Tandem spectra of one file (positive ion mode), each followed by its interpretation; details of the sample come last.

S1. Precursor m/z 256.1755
{89.060 / 100 <C4H9O2+ (*CCOCCO)>, 90.063 / 5, 133.086 / 62 <C6H13O3+ (*CCOCCOCCO)>, 134.090 / 5, 151.097 / 5 <C6H15O4+ (*OCCOCCOCCO)>, 167.086 / 5, 177.112 / 7 <C8H17O4+ (*CCOCCOCCOCCO)>, 195.123 / 4, 239.149 / 58 <C10H23O6+>, 240.152 / 7}
What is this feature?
pentaethylene glycol, OCCOCCOCCOCCOCCO; C10H22O6, [M+NH4]+. No standard was run. Class: Organooxygen compounds. Confidence 0.91. RT 0.9 min.
Ranked candidates for C10H22O6 [M+NH4]+: pentaethylene glycol, OCCOCCOCCOCCOCCO (91%) | not listed (9%)

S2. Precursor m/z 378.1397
{85.029 / 10 <C4H5O2+>, 95.049 / 7 <C6H7O+>, 97.028 / 4 <C5H5O2+>, 123.044 / 14 <C7H7O2+>, 127.039 / 3, 140.047 / 55 <C7H8O3+•>, 141.050 / 3, 145.050 / 3, 155.070 / 72 <C8H11O3+>, 156.074 / 7, 180.087 / 5 <C6H14NO5+>, 181.050 / 8 <C9H9O4+>, 199.061 / 100 <C9H11O5+>, 200.064 / 10}
What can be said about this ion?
Glucosyringic acid, COc1cc(C(=O)O)cc(OC)c1OC1OC(CO)C(O)C(O)C1O or a close isomer (C15H20O10, [M+NH4]+). Class: Tannins. Confidence 0.94. RT 0.9 min.
Ranked candidates for C15H20O10 [M+NH4]+: Glucosyringic acid, COc1cc(C(=O)O)cc(OC)c1OC1OC(CO)C(O)C(O)C1O (40%) | Benzoic acid + 1O, 2MeO, O-Hex, COc1cc(C(=O)OC2OC(CO)C(O)C(O)C2O)cc(OC)c1O (12%) | not listed (48%)

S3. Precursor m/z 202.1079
{81.070 / 20 <C6H9+>, 102.055 / 16, 109.065 / 33 <C7H9O+>, 121.065 / 20 <C8H9O+>, 125.060 / 100 <C7H9O2+>, 127.076 / 14 <C7H11O2+>, 139.076 / 28 <C8H11O2+>, 141.091 / 41 <C8H13O2+>, 149.060 / 24 <C9H9O2+>, 156.102 / 30 <C8H14NO2+>, 167.070 / 47 <C9H11O3+>, 169.086 / 44, 185.081 / 62 <C9H13O4+>, 187.097 / 20}
Identity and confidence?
The ion is C9H16NO4+. Confidence 0.98. RT 0.9 min.

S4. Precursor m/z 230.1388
{70.065 / 12 <C4H8N+>, 72.081 / 43 <C4H10N+>, 86.097 / 100 <C5H12N+>, 87.100 / 5, 97.065 / 18 <C6H9O+>, 111.081 / 4 <C7H11O+>, 116.071 / 73 <C5H10NO2+>, 117.074 / 7, 132.102 / 3, 139.076 / 5 <C8H11O2+>, 166.123 / 10 <C10H16NO+>, 184.134 / 40 <C10H18NO2+>, 185.137 / 5, 230.139 / 51 <C11H20NO4+ (precursor)>}
Which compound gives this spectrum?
Likely formula C11H19NO4 ([M+H]+, ion C11H20NO4+). Class: Carboxylic acids and derivatives. Confidence 0.94. RT 1.0 min.

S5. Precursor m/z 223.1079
{101.060 / 10, 113.964 / 5, 120.081 / 100 <C8H10N+>, 121.084 / 8, 124.076 / 12, 141.959 / 5, 155.975 / 6, 161.107 / 7, 166.086 / 61 <C9H12NO2+>, 167.090 / 6, 177.103 / 19 <C10H13N2O+>, 200.973 / 5, 207.113 / 22, 223.108 / 6 <C11H15N2O3+ (precursor)>}
What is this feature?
Formula C11H14N2O3, ion [M+H]+. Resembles Glycyl-L-phenylalanine (OC(=O)C(Cc1ccccc1)NC(=O)CN) but not peak for peak; possibly an isomer. Class: Organic acids and derivatives / Carboxylic acids and derivatives. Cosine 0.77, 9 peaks. RT 1.0 min.

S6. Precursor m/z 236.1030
{87.044 / 5 <C4H7O2+>, 114.055 / 14 <C5H8NO2+>, 120.081 / 10 <C8H10N+>, 132.081 / 81 <C9H10N+>, 133.084 / 8, 142.050 / 28 <C6H8NO3+>, 150.066 / 8 <C7H8N3O+>, 155.107 / 8, 166.086 / 11 <C9H12NO2+>, 178.087 / 35 <C10H12NO2+>, 192.066 / 19 <C10H10NO3+>, 218.093 / 73 <C11H12N3O2+>, 219.096 / 8, 236.103 / 100 <C11H14N3O3+ (precursor)>}
What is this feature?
The ion is C11H14N3O3+. Confidence 0.93. RT 1.0 min.

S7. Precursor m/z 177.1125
{73.029 / 11 <C3H5O2+>, 81.070 / 68 <C6H9+>, 95.086 / 23 <C7H11+>, 97.065 / 48 <C6H9O+>, 99.081 / 100 <C6H11O+>, 123.081 / 18 <C8H11O+>, 128.951 / 29, 131.975 / 16, 132.081 / 19, 135.946 / 9, 136.931 / 8, 141.091 / 36 <C8H13O2+>, 154.942 / 15, 172.953 / 26}
What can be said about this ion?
Likely formula C8H16O4 ([M+H]+, ion C8H17O4+). Confidence 0.98. RT 1.0 min.

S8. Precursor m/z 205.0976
{118.065 / 8 <C8H8N+>, 132.081 / 4 <C9H10N+>, 144.081 / 13 <C10H10N+>, 146.060 / 79 <C9H8NO+>, 147.064 / 9, 159.092 / 8 <C10H11N2+>, 170.060 / 4 <C11H8NO+>, 188.071 / 100 <C11H10NO2+>, 189.074 / 14}
What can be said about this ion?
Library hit: Tryptophan; C11H12N2O2; [M+H]+; NC(Cc1c[nH]c2ccccc12)C(=O)O. Alternative with the same formula: O=C(O)CNCc1c[nH]c2ccccc12. Belongs to Indoles and derivatives. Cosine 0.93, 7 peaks. RT 1.0 min.

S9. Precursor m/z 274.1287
{55.055 / 11 <C4H7+>, 100.076 / 11 <C5H10NO+>, 101.060 / 27 <C5H9O2+>, 115.087 / 13, 133.102 / 12 <C10H13+>, 156.102 / 16 <C8H14NO2+>, 170.026 / 14, 175.112 / 12, 193.123 / 17, 196.097 / 19 <C10H14NO3+>, 223.097 / 11, 238.107 / 18 <C12H16NO4+>, 256.118 / 35 <C12H18NO5+>, 274.129 / 100 <C12H20NO6+ (precursor)>}
Annotation?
The ion is C12H20NO6+. Confidence 0.99. RT 1.0 min.

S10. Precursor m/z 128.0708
{55.055 / 36 <C4H7+>, 81.070 / 22, 82.065 / 70 <C5H8N+>, 83.049 / 30 <C5H7O+>, 84.045 / 27 <C4H6NO+>, 84.081 / 26 <C5H10N+>, 97.008 / 29, 100.024 / 19, 100.076 / 20 <C5H10NO+>, 105.003 / 14, 110.060 / 28 <C6H8NO+>, 111.044 / 13 <C6H7O2+>, 111.969 / 14, 128.071 / 100 <C6H10NO2+ (precursor)>}
Best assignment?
The ion is C6H10NO2+. Confidence 0.98. RT 1.1 min.

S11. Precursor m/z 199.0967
{85.029 / 50 <C4H5O2+>, 93.070 / 44 <C7H9+>, 95.049 / 90 <C6H7O+>, 107.086 / 28 <C8H11+>, 111.081 / 29 <C7H11O+>, 123.044 / 30 <C7H7O2+>, 128.951 / 57, 131.975 / 41, 135.081 / 100 <C9H11O+>, 139.076 / 30 <C8H11O2+>, 140.047 / 81 <C7H8O3+•>, 153.091 / 55 <C9H13O2+>, 155.070 / 58 <C8H11O3+>, 163.075 / 28 <C10H11O2+>}
Which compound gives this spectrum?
Level 4: C10H15O4+. RT 1.1 min.

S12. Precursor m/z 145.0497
{71.049 / 38 <C4H7O+>, 72.053 / 12, 81.034 / 13 <C5H5O+>, 84.960 / 9, 85.029 / 19 <C4H5O2+>, 86.068 / 9, 99.044 / 100 <C5H7O2+>, 100.112 / 18, 108.089 / 13, 121.966 / 11, 122.020 / 12, 126.100 / 10, 127.039 / 25 <C6H7O3+>, 145.050 / 15 <C6H9O4+ (precursor)>}
Identity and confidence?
The ion is C6H9O4+. Confidence 1.00. RT 1.1 min.

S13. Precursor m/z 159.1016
{55.018 / 3, 72.937 / 3, 81.070 / 10 <C6H9+>, 95.086 / 7 <C7H11+>, 97.065 / 100 <C6H9O+>, 98.068 / 7, 99.080 / 3, 113.964 / 19, 123.081 / 6 <C8H11O+>, 128.951 / 4, 131.975 / 4, 140.107 / 2, 141.091 / 39 <C8H13O2+>, 142.095 / 4}
What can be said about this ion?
Likely formula C8H14O3 ([M+H]+, ion C8H15O3+). Confidence 0.95. RT 1.1 min.

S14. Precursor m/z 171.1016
{79.054 / 28 <C6H7+>, 81.070 / 31 <C6H9+>, 93.070 / 28 <C7H9+>, 97.065 / 34 <C6H9O+>, 100.112 / 42, 107.086 / 100 <C8H11+>, 109.065 / 56 <C7H9O+>, 111.044 / 39 <C6H7O2+>, 125.060 / 95 <C7H9O2+>, 125.096 / 46 <C8H13O+>, 130.967 / 61, 137.060 / 36 <C8H9O2+>, 148.977 / 54, 153.091 / 75 <C9H13O2+>}
Annotation?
Likely formula C9H14O3 ([M+H]+, ion C9H15O3+). Confidence 0.96. RT 1.1 min.

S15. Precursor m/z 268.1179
{74.060 / 17 <C3H8NO+>, 89.060 / 28 <C4H9O2+>, 101.060 / 35 <C5H9O2+>, 103.039 / 35 <C4H7O3+>, 133.086 / 15 <C6H13O3+>, 134.097 / 21 <C9H12N+>, 162.092 / 18 <C10H12NO+>, 176.107 / 100 <C11H14NO+>, 180.102 / 21 <C10H14NO2+>, 192.102 / 53 <C11H14NO2+>, 204.102 / 89 <C12H14NO2+>, 222.113 / 46 <C12H16NO3+>, 250.108 / 15 <C13H16NO4+>, 268.118 / 18 <C13H18NO5+ (precursor)>}
What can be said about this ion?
The ion is C13H18NO5+. Confidence 0.99. RT 1.1 min.

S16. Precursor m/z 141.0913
{55.018 / 8 <C3H3O+>, 56.943 / 5, 71.049 / 7 <C4H7O+>, 72.937 / 11, 85.065 / 4, 90.948 / 6, 95.086 / 3, 97.065 / 100 <C6H9O+>, 98.068 / 7, 107.086 / 4, 113.964 / 38, 125.096 / 3, 131.975 / 5, 141.091 / 4 <C8H13O2+ (precursor)>}
Identity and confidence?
The ion is C8H13O2+. Confidence 1.00. RT 1.1 min.
Ranked candidates for C8H12O2 [M+H]+: ethenyl hex-2-enoate, C=COC(=O)C=CCCC (23%) | 6-ethenoxyhex-1-en-3-one, C=COCCCC(=O)C=C (7%) | CCCC=CC(=O)CC=O (in silico) (5%) | 5-oxooct-6-enal, CC=CC(=O)CCCC=O (4%) | ethenyl 4-methylpent-2-enoate, C=COC(=O)C=CC(C)C (4%) | not listed (57%)

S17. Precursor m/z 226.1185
{55.055 / 17 <C4H7+>, 87.044 / 12 <C4H7O2+>, 95.049 / 17 <C6H7O+>, 99.044 / 15 <C5H7O2+>, 101.060 / 20 <C5H9O2+>, 109.065 / 15 <C7H9O+>, 109.101 / 15 <C8H13+>, 113.964 / 18, 123.081 / 17 <C8H11O+>, 126.055 / 39 <C6H8NO2+>, 140.082 / 15 <C6H10N3O+>, 151.112 / 16, 208.108 / 100 <C10H14N3O2+>, 226.119 / 71 <C10H16N3O3+ (precursor)>}
Annotation?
Likely formula C10H15N3O3 ([M+H]+, ion C10H16N3O3+). Confidence 0.91. RT 1.2 min.

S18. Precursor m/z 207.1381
{71.049 / 33 <C4H7O+>, 95.049 / 27 <C6H7O+>, 107.086 / 57 <C8H11+>, 109.065 / 23 <C7H9O+>, 147.117 / 55 <C11H15+>, 149.096 / 51 <C10H13O+>, 151.076 / 22 <C9H11O2+>, 155.107 / 100 <C9H15O2+>, 156.975 / 24, 184.970 / 60, 189.074 / 28, 189.128 / 30 <C13H17O+>, 190.108 / 32, 190.123 / 98}
Identity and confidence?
Likely formula C13H18O2 ([M+H]+, ion C13H19O2+). Confidence 0.92. RT 1.2 min.
Ranked candidates for C13H18O2 [M+H]+: CC1=CCC2(O1)C(C)=CC(=O)CC2(C)C (8%) | 3,5,5-trimethyl-4-[(E)-3-oxobut-1-enyl]cyclohex-3-en-1-one, CC(=O)C=CC1=C(C)CC(=O)CC1(C)C (5%) | 4-Oxo-b-ionone, CC(=O)C=CC1=C(C)C(=O)CCC1(C)C (3%) | not listed (84%)

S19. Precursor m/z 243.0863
{109.065 / 12 <C7H9O+>, 123.044 / 12 <C7H7O2+>, 137.060 / 15 <C8H9O2+>, 140.047 / 60 <C7H8O3+•>, 155.070 / 100 <C8H11O3+>, 165.055 / 18 <C9H9O3+>, 179.070 / 13 <C10H11O3+>, 181.050 / 50 <C9H9O4+>, 193.050 / 21 <C10H9O4+>, 198.113 / 20, 207.066 / 29 <C11H11O4+>, 225.076 / 18 <C11H13O5+>, 226.107 / 15, 243.087 / 13 <C11H15O6+ (precursor)>}
What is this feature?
Likely formula C11H14O6 ([M+H]+, ion C11H15O6+). Class: Organooxygen compounds. Confidence 0.96. RT 1.2 min.
Ranked candidates for C11H14O6 [M+H]+: 2,3-dihydroxy-1-(4-hydroxy-3,5-dimethoxyphenyl)propan-1-one, COc1cc(C(=O)C(O)CO)cc(OC)c1O (48%) | methyl 2-hydroxy-2-(4-hydroxy-3,5-dimethoxyphenyl)acetate, COC(=O)C(O)c1cc(OC)c(O)c(OC)c1 (4%) | not listed (48%)

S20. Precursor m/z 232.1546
{72.081 / 100, 73.084 / 7, 74.097 / 10, 81.070 / 5 <C6H9+>, 86.097 / 7, 95.049 / 11 <C6H7O+>, 109.065 / 6 <C7H9O+>, 111.081 / 6 <C7H11O+>, 113.060 / 15 <C6H9O2+>, 132.102 / 6, 137.060 / 6 <C8H9O2+>, 155.070 / 8 <C8H11O3+>, 191.935 / 6, 197.081 / 12}
What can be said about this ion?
The ion is C11H22NO4+. Confidence 0.90. RT 1.2 min.

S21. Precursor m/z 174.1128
{69.070 / 11 <C5H9+>, 87.044 / 5 <C4H7O2+>, 93.070 / 9 <C7H9+>, 95.086 / 10 <C7H11+>, 97.065 / 100 <C6H9O+>, 98.068 / 6, 111.081 / 15 <C7H11O+>, 123.081 / 6, 125.003 / 5, 139.076 / 23 <C8H11O2+>, 141.091 / 50, 146.060 / 9, 156.102 / 44 <C8H14NO2+>, 157.086 / 12 <C8H13O3+>}
What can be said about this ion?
The ion is C8H16NO3+. Confidence 1.00. RT 1.2 min.

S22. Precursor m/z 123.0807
{55.055 / 9 <C4H7+>, 67.055 / 40 <C5H7+>, 69.034 / 9 <C4H5O+>, 79.054 / 21 <C6H7+>, 81.070 / 30 <C6H9+>, 83.049 / 7 <C5H7O+>, 93.070 / 12 <C7H9+>, 95.049 / 11 <C6H7O+>, 95.086 / 50 <C7H11+>, 96.044 / 22, 105.070 / 10 <C8H9+>, 107.086 / 9, 112.040 / 8, 123.081 / 100 <C8H11O+ (precursor)>}
Which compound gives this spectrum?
The ion is C8H11O+. Confidence 1.00. RT 1.3 min.

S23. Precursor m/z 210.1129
{59.050 / 7 <C3H7O+>, 69.070 / 8 <C5H9+>, 87.044 / 12 <C4H7O2+>, 96.044 / 81 <C5H6NO+>, 105.034 / 55 <C7H5O+>, 113.964 / 8, 149.060 / 100 <C9H9O2+>, 151.076 / 7 <C9H11O2+>, 165.091 / 8 <C10H13O2+>, 170.914 / 17, 187.917 / 18, 188.925 / 15, 193.931 / 62, 210.113 / 95 <C11H16NO3+ (precursor)>}
Which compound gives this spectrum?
The ion is C11H16NO3+. Confidence 0.96. RT 1.3 min.
Ranked candidates for C11H15NO3 [M+H]+: N,N-bis(2-hydroxyethyl)benzamide, O=C(c1ccccc1)N(CCO)CCO (22%) | not listed (78%)

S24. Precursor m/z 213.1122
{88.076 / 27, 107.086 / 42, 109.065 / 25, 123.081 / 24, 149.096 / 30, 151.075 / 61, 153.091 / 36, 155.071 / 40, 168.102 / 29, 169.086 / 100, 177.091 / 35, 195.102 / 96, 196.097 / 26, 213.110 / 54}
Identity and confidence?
No confident match or formula. RT 1.3 min.

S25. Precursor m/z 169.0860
{81.070 / 51 <C6H9+>, 95.086 / 31 <C7H11+>, 105.070 / 31 <C8H9+>, 109.029 / 29 <C6H5O2+>, 109.065 / 100 <C7H9O+>, 111.044 / 41 <C6H7O2+>, 123.081 / 70 <C8H11O+>, 124.076 / 24, 125.060 / 45 <C7H9O2+>, 133.065 / 57 <C9H9O+>, 141.055 / 24 <C7H9O3+>, 151.076 / 50 <C9H11O2+>, 152.034 / 60, 169.086 / 28 <C9H13O3+ (precursor)>}
What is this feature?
The ion is C9H13O3+. Confidence 1.00. May be an in-source fragment of S24. RT 1.3 min.

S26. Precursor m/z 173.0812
{81.070 / 55 <C6H9+>, 93.070 / 11 <C7H9+>, 95.049 / 10 <C6H7O+>, 97.065 / 38 <C6H9O+>, 99.044 / 10 <C5H7O2+>, 109.065 / 73 <C7H9O+>, 111.044 / 28 <C6H7O2+>, 127.076 / 33 <C7H11O2+>, 137.060 / 100 <C8H9O2+>, 138.063 / 10, 139.076 / 13, 155.070 / 21 <C8H11O3+>, 155.107 / 17, 156.102 / 28}
Identity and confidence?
The ion is C8H13O4+. Confidence 1.00. RT 1.3 min.

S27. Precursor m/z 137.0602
{55.935 / 8, 67.055 / 10 <C5H7+>, 79.054 / 23 <C6H7+>, 81.070 / 64 <C6H9+>, 91.054 / 33 <C7H7+>, 93.070 / 16 <C7H9+>, 95.049 / 8 <C6H7O+>, 97.065 / 8, 109.065 / 100 <C7H9O+>, 110.068 / 8, 113.964 / 10, 119.049 / 17 <C8H7O+>, 128.951 / 12, 137.060 / 31 <C8H9O2+ (precursor)>}
Annotation?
The ion is C8H9O2+. Confidence 1.00. RT 1.3 min.

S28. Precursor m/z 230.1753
{72.081 / 100, 85.065 / 54 <C5H9O+>, 86.096 / 47, 95.049 / 18 <C6H7O+>, 107.086 / 19 <C8H11+>, 109.065 / 20 <C7H9O+>, 116.071 / 56, 121.102 / 17 <C9H13+>, 125.097 / 16 <C8H13O+>, 149.097 / 17 <C10H13O+>, 153.091 / 18 <C9H13O2+>, 167.107 / 62 <C10H15O2+>, 197.082 / 22, 212.129 / 20}
Which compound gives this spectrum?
The ion is C12H24NO3+. Confidence 1.00. RT 1.4 min.

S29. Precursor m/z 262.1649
{70.065 / 100, 86.097 / 10, 95.049 / 35 <C6H7O+>, 99.044 / 11 <C5H7O2+>, 109.065 / 14 <C7H9O+>, 123.081 / 10 <C8H11O+>, 127.076 / 17 <C7H11O2+>, 149.096 / 14 <C10H13O+>, 151.075 / 16 <C9H11O2+>, 153.091 / 16 <C9H13O2+>, 165.091 / 13 <C10H13O2+>, 183.102 / 11 <C10H15O3+>, 201.113 / 11 <C10H17O4+>, 209.117 / 18 <C12H17O3+>}
Identity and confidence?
The ion is C12H24NO5+. Confidence 0.93. RT 1.4 min.

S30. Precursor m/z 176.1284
{81.070 / 14 <C6H9+>, 85.029 / 4 <C4H5O2+>, 95.086 / 16 <C7H11+>, 97.065 / 22 <C6H9O+>, 99.081 / 3, 106.992 / 3, 123.081 / 27 <C8H11O+>, 125.003 / 3, 128.951 / 5, 131.975 / 3, 141.091 / 100 <C8H13O2+>, 142.095 / 9, 159.102 / 2, 172.952 / 2}
Annotation?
Likely formula C8H14O3 ([M+NH4]+, ion C8H18NO3+). Confidence 0.95. RT 1.4 min.
Ranked candidates for C8H14O3 [M+NH4]+: 5-ethyl-5-[(1R)-1-hydroxyethyl]oxolan-2-one, CCC1(C(C)O)CCC(=O)O1 (5%) | 4-ethyl-5-oxohexanoic acid, CCC(CCC(=O)O)C(C)=O (5%) | 6-(1-hydroxyethyl)-5-methyloxan-2-one, CC(O)C1OC(=O)CCC1C (4%) | not listed (86%)

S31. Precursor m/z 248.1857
{85.065 / 77 <C5H9O+>, 95.086 / 11 <C7H11+>, 107.086 / 23 <C8H11+>, 109.065 / 11 <C7H9O+>, 121.101 / 19 <C9H13+>, 125.096 / 14 <C8H13O+>, 139.112 / 9 <C9H15O+>, 149.096 / 24 <C10H13O+>, 153.091 / 12 <C9H13O2+>, 167.107 / 100 <C10H15O2+>, 168.110 / 10, 185.118 / 24 <C10H17O3+>, 195.102 / 10, 224.927 / 17}
Annotation?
Likely formula C12H22O4 ([M+NH4]+, ion C12H26NO4+). Confidence 0.94. RT 1.4 min.

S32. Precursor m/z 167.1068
{79.054 / 26 <C6H7+>, 81.070 / 31 <C6H9+>, 84.960 / 65, 85.065 / 53 <C5H9O+>, 93.070 / 22 <C7H9+>, 95.086 / 21 <C7H11+>, 107.086 / 70 <C8H11+>, 109.065 / 100 <C7H9O+>, 121.101 / 29 <C9H13+>, 123.081 / 36 <C8H11O+>, 125.096 / 30 <C8H13O+>, 131.086 / 27 <C10H11+>, 149.096 / 27 <C10H13O+>, 167.107 / 36 <C10H15O2+ (precursor)>}
Which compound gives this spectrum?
The ion is C10H15O2+. Confidence 1.00. Possibly an in-source product of S31. RT 1.5 min.

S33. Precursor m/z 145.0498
{57.034 / 7 <C3H5O+>, 71.049 / 26 <C4H7O+>, 81.034 / 13 <C5H5O+>, 84.960 / 11, 85.029 / 20 <C4H5O2+>, 98.060 / 7, 99.044 / 100 <C5H7O2+>, 100.112 / 21, 121.966 / 15, 122.019 / 15, 127.039 / 26 <C6H7O3+>, 127.076 / 6, 128.071 / 7, 145.050 / 17 <C6H9O4+ (precursor)>}
What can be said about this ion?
The ion is C6H9O4+. Confidence 1.00. RT 1.5 min.

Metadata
Source: Homo sapiens
Mass spectrometer: Q Exactive
Study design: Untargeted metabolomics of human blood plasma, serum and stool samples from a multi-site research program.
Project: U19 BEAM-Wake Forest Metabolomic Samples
Keywords: Serum, Plasma, Fecal
